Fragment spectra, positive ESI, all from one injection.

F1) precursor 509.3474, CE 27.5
165.091  100 (C10H13O2+)
137.096  13 (C9H13O+)
197.117  11 (C11H17O3+)
109.102  7 (C8H13+)
81.071  7 (C6H9+)
205.123  6 (C13H17O2+)
67.055  5 (C5H7+)
95.086  5 (C7H11+)
137.060  5 (C8H9O2+)
121.101  5 (C9H13+)
119.086  4 (C9H11+)
123.117  4 (C9H15+)
107.086  4
93.070  3
Interpretation: Composition C29H49O7+; not identified further.

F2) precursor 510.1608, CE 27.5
91.055  100 (C7H7+)
85.029  36 (C4H5O2+)
127.039  34 (C6H7O3+)
97.029  31 (C5H5O2+)
145.050  25 (C6H9O4+)
105.019  15 (C3H5O4+)
87.008  14 (C3H3O3+)
107.049  14 (C7H7O+)
69.034  13 (C4H5O+)
81.071  13 (C6H9+)
109.029  12 (C6H5O2+)
81.034  12 (C5H5O+)
159.029  10 (C6H7O5+)
95.086  9 (C7H11+)
Interpretation: Likely formula C23H24O12 ([M+NH4]+, ion C23H28NO12+).

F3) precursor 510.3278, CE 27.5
60.045  100 (C2H6NO+)
348.275  68 (C18H38NO5+)
330.264  45 (C18H36NO4+)
510.328  44 (precursor)
492.316  26 (C24H46NO9+ loss of H2O)
85.029  21 (C4H5O2+)
67.055  14 (C5H7+)
81.071  14 (C6H9+)
312.254  12 (C18H34NO3+)
93.070  11 (C7H9+)
79.055  10 (C6H7+)
95.086  10 (C7H11+)
121.101  10 (C9H13+)
91.055  9 (C7H7+)
Interpretation: Likely formula C24H47NO10 ([M+H]+, ion C24H48NO10+). Likely class: Fatty Acyls.

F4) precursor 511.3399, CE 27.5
511.341  100 (precursor)
81.071  2 (C6H9+)
95.086  1 (C7H11+)
67.055  1 (C5H7+)
93.071  1 (C7H9+)
107.086  1 (C8H11+)
119.086  1 (C9H11+)
55.055  1 (C4H7+)
69.071  1 (C5H9+)
79.055  1 (C6H7+)
91.054  1 (C7H7+)
109.102  1 (C8H13+)
133.101  1 (C10H13+)
145.101  1 (C11H13+)
Interpretation: Likely formula C30H48O5 ([M+Na]+, ion C30H48NaO5+).

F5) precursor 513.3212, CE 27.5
119.086  100 (C9H11+)
105.070  62 (C8H9+)
159.117  50 (C12H15+)
277.144  48 (C16H21O4+)
145.101  40 (C11H13+)
81.071  39 (C6H9+)
131.086  36 (C10H11+)
407.295  33 (C28H39O2+)
95.086  32 (C7H11+)
107.086  32 (C8H11+)
175.148  31 (C13H19+)
161.133  31 (C12H17+)
147.117  29 (C11H15+)
187.148  29 (C14H19+)
Interpretation: Best ion formula, uncertain: C31H45O6+.

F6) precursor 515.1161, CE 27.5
407.059  100 (C16H16NaO11+)
515.116  52 (precursor)
363.069  25 (C15H16NaO9+)
159.005  14 (C7H4NaO3+)
321.059  7 (C13H14NaO8+)
471.126  5 (C22H24NaO10+ loss of CO2)
91.055  4 (C7H7+)
271.042  4
227.053  3
81.070  2
95.086  2
157.998  2
Interpretation: Likely formula C23H24O12 ([M+Na]+, ion C23H24NaO12+).

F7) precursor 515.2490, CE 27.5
203.143  100 (C14H19O+)
221.154  58 (C14H21O2+)
161.133  56 (C12H17+)
163.039  39 (C9H7O3+)
133.101  38 (C10H13+)
55.055  31 (C4H7+)
147.080  31 (C10H11O+)
137.060  29 (C8H9O2+)
119.086  29 (C9H11+)
81.071  24 (C6H9+)
69.034  17 (C4H5O+)
121.101  17 (C9H13+)
109.065  16 (C7H9O+)
175.148  16 (C13H19+)
Interpretation: Likely formula C25H38O11 ([M+H]+, ion C25H39O11+).

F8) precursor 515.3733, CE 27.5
515.375  100 (precursor)
93.071  50 (C7H9+)
67.055  47 (C5H7+)
79.055  41 (C6H7+)
81.071  38 (C6H9+)
135.117  31 (C10H15+)
107.086  29 (C8H11+)
91.055  29 (C7H7+)
95.086  23 (C7H11+)
105.070  20 (C8H9+)
55.055  17 (C4H7+)
145.101  17 (C11H13+)
121.102  15 (C9H13+)
69.071  15 (C5H9+)
Interpretation: Composition C32H51O5+; not identified further.

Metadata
Species named by the depositors: Ilex latifolia
Mass spectrometer: Q Exactive
Data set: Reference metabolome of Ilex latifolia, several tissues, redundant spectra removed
